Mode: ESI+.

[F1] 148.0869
107.0603[100%][C6H7N2+ (C2H3N lost)] 148.0868[85%][precursor] 105.0699[56%] 66.0339[40%][C4H4N+ (C4H6N2 lost)] 67.0292[17%][C3H3N2+ (C5H7N lost)] 125.0709[7%] 108.0683[6%] 80.0492[6%][C5H6N+ (C3H4N2 lost)] 121.0760[5%][C7H9N2+ (HCN lost)] 123.9641[4%]
Annotation?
The ion is C8H10N3+. RT 9.4 min.

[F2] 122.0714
122.0712[100%][precursor] 81.0446[39%][C4H5N2+ (C2H3N lost)] 54.0341[16%][C3H4N+ (C3H4N2 lost)] 105.0698[14%] 95.0603[11%][C5H7N2+ (HCN lost)] 82.0524[9%] 68.0494[3%][C4H6N+ (C2H2N2 lost)] 105.0450[3%][C6H5N2+ (NH3 lost)] 82.0479[1%] 64.0182[1%]
Annotation?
The ion is C6H8N3+. RT 9.4 min.

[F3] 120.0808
120.0807[100%][precursor] 103.0542[30%][C8H7+ (NH3 lost)] 80.0368[12%] 79.0289[12%] 93.0696[7%][C7H9+ (HCN lost)] 52.0185[7%][C3H2N+ (C5H8 lost)] 93.0447[5%] 91.0541[3%][C7H7+ (CH3N lost)] 95.0491[2%] 54.0338[2%][C3H4N+ (C5H6 lost)]
Which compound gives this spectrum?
The ion is C8H10N+. RT 9.4 min.

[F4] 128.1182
111.0916[100%][C6H11N2+ (NH3 lost)] 70.0651[78%][C4H8N+ (C2H6N2 lost)] 85.0760[26%][C4H9N2+ (C2H5N lost)] 128.1181[11%][precursor] 59.0606[9%][C2H7N2+ (C4H7N lost)] 82.0650[4%] 86.0598[3%] 58.0653[3%] 68.0495[2%] 60.0445[2%]
What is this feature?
C6H14N3+; most likely C6H13N3 as [M+H]+. No structure assigned. RT 9.4 min.
Possible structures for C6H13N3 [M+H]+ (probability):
0.23 2-(2-methyl-4,5-dihydroimidazol-1-yl)ethanamine, CC1=NCCN1CCN
0.06 (2-methyl-1,4,5,6-tetrahydropyrimidin-6-yl)methanamine, CC1=NCCC(CN)N1
0.04 2,6-dimethyl-1,4,5,6-tetrahydropyrimidin-4-amine, CC1=NC(N)CC(C)N1
0.67 other

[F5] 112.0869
112.0869[100%][precursor] 71.0603[17%][C3H7N2+ (C2H3N lost)] 70.0651[15%][C4H8N+ (CH2N2 lost)] 95.0603[8%][C5H7N2+ (NH3 lost)] 85.0759[7%][C4H9N2+ (HCN lost)] 56.0497[4%][C3H6N+ (C2H4N2 lost)] 83.0603[3%][C4H7N2+ (CH3N lost)] 68.0495[3%][C4H6N+ (CH4N2 lost)] 54.0340[2%][C3H4N+ (C2H6N2 lost)] 59.0605[2%][C2H7N2+ (C3H3N lost)]
Identity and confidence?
The ion is C5H10N3+. RT 9.4 min.

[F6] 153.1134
112.0868[100%][C5H10N3+ (C2H3N lost)] 153.1133[70%][precursor] 110.0713[36%][C5H8N3+ (C2H5N lost)] 111.0916[34%][C6H11N2+ (CH2N2 lost)] 136.0868[26%][C7H10N3+ (NH3 lost)] 70.0651[25%][C4H8N+ (C3H5N3 lost)] 95.0603[21%][C5H7N2+ (C2H6N2 lost)] 85.0760[20%][C4H9N2+ (C3H4N2 lost)] 111.0794[19%] 71.0603[12%][C3H7N2+ (C4H6N2 lost)]
Which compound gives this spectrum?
The ion is C7H13N4+. RT 9.5 min.

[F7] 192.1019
146.0963[100%][C10H12N+ (CH2O2 lost)] 120.0807[28%][C8H10N+ (C3H4O2 lost)] 105.0698[16%][C8H9+ (C3H5NO2 lost)] 192.1021[15%][precursor] 110.0714[10%] 118.0649[8%][C8H8N+ (C3H6O2 lost)] 151.0974[8%] 103.0541[7%][C8H7+ (C3H7NO2 lost)] 109.0762[6%] 111.0791[5%]
Which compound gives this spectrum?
The ion is C11H14NO2+. RT 9.5 min.

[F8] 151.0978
111.0791[100%] 110.0712[52%][C5H8N3+ (C2H3N lost)] 151.0976[51%][precursor] 134.0713[13%][C7H8N3+ (NH3 lost)] 124.0870[12%][C6H10N3+ (HCN lost)] 69.0449[12%][C3H5N2+ (C4H6N2 lost)] 83.0602[11%][C4H7N2+ (C3H4N2 lost)] 109.0759[10%][C6H9N2+ (CH2N2 lost)] 93.0446[9%][C5H5N2+ (C2H6N2 lost)] 68.0494[8%][C4H6N+ (C3H5N3 lost)]
Annotation?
The ion is C7H11N4+. RT 9.5 min.

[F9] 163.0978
122.0713[100%][C6H8N3+ (C2H3N lost)] 54.0341[69%][C3H4N+ (C5H7N3 lost)] 81.0446[62%][C4H5N2+ (C4H6N2 lost)] 82.0525[61%] 163.0976[51%][precursor] 123.0790[36%][C6H9N3+•] 136.0868[18%][C7H10N3+ (HCN lost)] 140.0816[9%] 95.0603[9%][C5H7N2+ (C3H4N2 lost)] 97.0760[5%][C5H9N2+ (C3H2N2 lost)]
Identity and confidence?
The ion is C8H11N4+. RT 9.5 min.

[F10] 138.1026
138.1024[100%][precursor] 56.0497[74%][C3H6N+ (C4H6N2 lost)] 97.0760[32%][C5H9N2+ (C2H3N lost)] 95.0603[20%][C5H7N2+ (C2H5N lost)] 121.0759[20%][C7H9N2+ (NH3 lost)] 96.0557[15%][C4H6N3+ (C3H6 lost)] 83.0603[9%][C4H7N2+ (C3H5N lost)] 70.0651[9%][C4H8N+ (C3H4N2 lost)] 97.0395[9%] 111.0549[7%]
What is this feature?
The ion is C7H12N3+. RT 9.5 min.

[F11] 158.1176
112.1120[100%][C7H14N+ (CH2O2 lost)] 56.0497[53%][C3H6N+ (C5H10O2 lost)] 86.0963[45%][C5H12N+ (C3H4O2 lost)] 102.0549[26%][C4H8NO2+ (C4H8 lost)] 69.0699[20%][C5H9+ (C3H7NO2 lost)] 158.1174[16%][precursor] 70.0651[11%][C4H8N+ (C4H8O2 lost)] 130.1226[7%][C7H16NO+ (CO lost)] 87.0553[5%] 83.0854[3%]
What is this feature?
C8H16NO2+; most likely C8H15NO2 as [M+H]+. No structure assigned. Likely class: Carboxylic acids and derivatives. RT 9.5 min.
Possible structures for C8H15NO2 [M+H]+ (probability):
0.13 2-(ethenylamino)-4-methylpentanoic acid, C=CNC(CC(C)C)C(=O)O
0.04 2-methyl-4-(2-methylpropyl)-1,3-oxazolidin-5-one, CC(C)CC1NC(C)OC1=O
0.83 other

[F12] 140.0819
98.0712[100%][C4H8N3+ (C2H2O lost)] 122.0712[37%][C6H8N3+ (H2O lost)] 140.0817[27%][precursor] 58.0289[22%][C2H4NO+ (C4H6N2 lost)] 58.0653[15%][C3H8N+ (C3H2N2O lost)] 99.0552[14%][C4H7N2O+ (C2H3N lost)] 71.0603[11%][C3H7N2+ (C3H3NO lost)] 97.0759[8%][C5H9N2+ (HNCO lost)] 57.0449[7%][C2H5N2+ (C4H5NO lost)] 123.0916[7%]
Identity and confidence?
C6H10N3O+; most likely C6H9N3O as [M+H]+. No structure assigned. Likely class: Organonitrogen compounds. RT 9.5 min.

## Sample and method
Sample origin: Mus musculus
Acquired on: Q Exactive
Dataset: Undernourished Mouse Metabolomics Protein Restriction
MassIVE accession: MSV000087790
